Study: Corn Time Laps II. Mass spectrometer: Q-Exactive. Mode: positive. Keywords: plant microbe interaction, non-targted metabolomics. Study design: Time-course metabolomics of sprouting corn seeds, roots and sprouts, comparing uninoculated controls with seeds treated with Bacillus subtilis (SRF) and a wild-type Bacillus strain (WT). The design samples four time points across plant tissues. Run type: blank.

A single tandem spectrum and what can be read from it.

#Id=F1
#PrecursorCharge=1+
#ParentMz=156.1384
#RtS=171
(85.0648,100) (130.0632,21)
The ion is C9H18NO+. (p = 0.99).
Peak formulas, by exact mass: 85.0648 C5H9O+ (C4H9N lost)
